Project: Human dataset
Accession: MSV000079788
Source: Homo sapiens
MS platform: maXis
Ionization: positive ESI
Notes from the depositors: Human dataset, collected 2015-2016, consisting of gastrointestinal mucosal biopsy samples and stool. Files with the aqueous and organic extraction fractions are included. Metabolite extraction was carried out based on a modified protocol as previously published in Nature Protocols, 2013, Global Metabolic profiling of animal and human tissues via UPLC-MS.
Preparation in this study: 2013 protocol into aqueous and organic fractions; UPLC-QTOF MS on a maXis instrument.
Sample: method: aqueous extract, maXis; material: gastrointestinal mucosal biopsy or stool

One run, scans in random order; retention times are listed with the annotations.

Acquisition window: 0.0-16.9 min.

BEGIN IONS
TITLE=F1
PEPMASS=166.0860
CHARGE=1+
91.0559 4 C7H7+ benzyl/tropylium
93.0717 3
102.0481 4
103.0551 90 C8H7+ (CH5NO2 lost)
104.0573 11
107.0479 4
118.0649 3 C8H8N+ (CH4O2 lost)
119.0720 4
120.0813 100 C8H10N+ phenylalanine immonium
121.0841 8
END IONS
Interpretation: Putatively Phenylalanine (C9H11NO2, [M+H]+): NC(Cc1ccccc1)C(=O)O. Elutes at 30 s.

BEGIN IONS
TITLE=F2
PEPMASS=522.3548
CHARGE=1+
104.1080 16 C5H14NO+
125.0004 7 C2H6O4P+
166.0621 2
184.0737 100 C5H15NO4P+
185.0770 5
258.1096 2
339.2869 3
504.3427 5
522.3521 12 C26H53NO7P+ (precursor)
END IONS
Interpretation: Level 3: LPC 18:1 | C26H52NO7P | [M+H]+. Elutes at 534 s.

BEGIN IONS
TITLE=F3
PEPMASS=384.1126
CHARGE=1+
129.1066 5
136.0610 19 C4H10NO4+
162.0775 22
163.0784 12
172.9499 5
182.9847 5
188.0568 31
192.0516 21
201.0965 5
206.0663 17 C7H12NO6+ (C7H6N4O2 lost)
207.0711 6
230.8952 5
234.0635 24
235.0650 11
244.9221 5
252.0706 100
253.0722 20
274.9654 5
END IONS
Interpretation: [M+H]+ of C14H17N5O8. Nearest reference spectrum S-N6-succinyladenosine, O=C(O)CC(Nc1ncnc2c1ncn2C1OC(CO)C(O)C1O)C(=O)O; the fit is partial, so an isomer is as likely. Elutes at 44 s.

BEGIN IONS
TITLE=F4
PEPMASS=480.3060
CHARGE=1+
107.0871 4 C8H11+
109.1028 4 C8H13+
111.1182 6 C8H15+
121.1006 7 C9H13+
125.0982 3
135.1158 10
149.1275 12
163.1443 5
205.1883 5
216.0636 7 C5H15NO6P+
247.2378 11
306.2787 4 C20H36NO+ (C3H11O6P lost)
308.2913 7
309.3005 5
337.2745 5 C21H37O3+ (C2H10NO4P lost)
339.2878 100
340.2907 33
341.2928 6
END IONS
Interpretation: Level 3: LPE 18:1 | C23H46NO7P | [M+H]+. The chain is known only by its carbons and double bonds. Elutes at 524 s.

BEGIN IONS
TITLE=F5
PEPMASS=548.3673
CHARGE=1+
104.1075 32 C5H14NO+
110.0215 8
124.9966 8
184.0733 100 C5H15NO4P+
185.0755 11
206.9469 8
218.1014 9
239.0066 9
245.8733 8
269.9626 8
273.0056 8
287.1768 9 C15H28O3P+
302.9140 8
363.1449 8
370.1835 9
435.2702 9 C25H40O4P+ (C3H15NO3 lost)
502.2633 18
548.3706 19
END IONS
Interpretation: Fragments are those of a lysophosphatidylcholine. Mass fits LPC 20:2, C28H54NO7P, as [M+H]+. Elutes at 550 s.

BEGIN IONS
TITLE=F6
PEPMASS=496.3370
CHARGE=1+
104.1072 15 C5H14NO+
105.1104 3
112.9941 5
123.0596 3
125.0001 12 C2H6O4P+
145.0489 3
163.0153 4
166.0624 6 C5H13NO3P+
184.0725 100 C9H12O4+•
185.0743 12
186.0802 3
258.1110 7 C8H21NO6P+
259.9016 3
313.2693 6
386.4637 3
448.9534 3
478.3265 7
496.3359 17
END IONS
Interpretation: Fragments are those of a lysophosphatidylcholine. Mass fits LPC 16:0, C24H50NO7P, as [M+H]+. Elutes at 553 s.

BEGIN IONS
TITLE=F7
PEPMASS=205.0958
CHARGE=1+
91.0568 6
115.0547 24 C9H7+ (C2H6N2O2 lost)
116.0519 6
117.0576 21 C8H7N+•
118.0655 100 C8H8N+ (*c1c[nH]c2ccccc12)
119.0705 9
130.0644 19
132.0816 27 C9H10N+ (*Cc1c[nH]c2ccccc12)
140.0508 6
142.0640 32
143.0720 45
144.0798 43
146.0598 79 C9H8NO+ (C2H5NO lost)
147.0630 13
159.0901 15
160.0927 6
170.0603 33 C11H8NO+ (H2O + NH3 lost)
188.0712 18 C11H10NO2+ (NH3 lost)
END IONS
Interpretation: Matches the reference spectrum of Tryptophan. Formula C11H12N2O2, ion [M+H]+, structure NC(Cc1c[nH]c2ccccc12)C(=O)O. Elutes at 55 s.
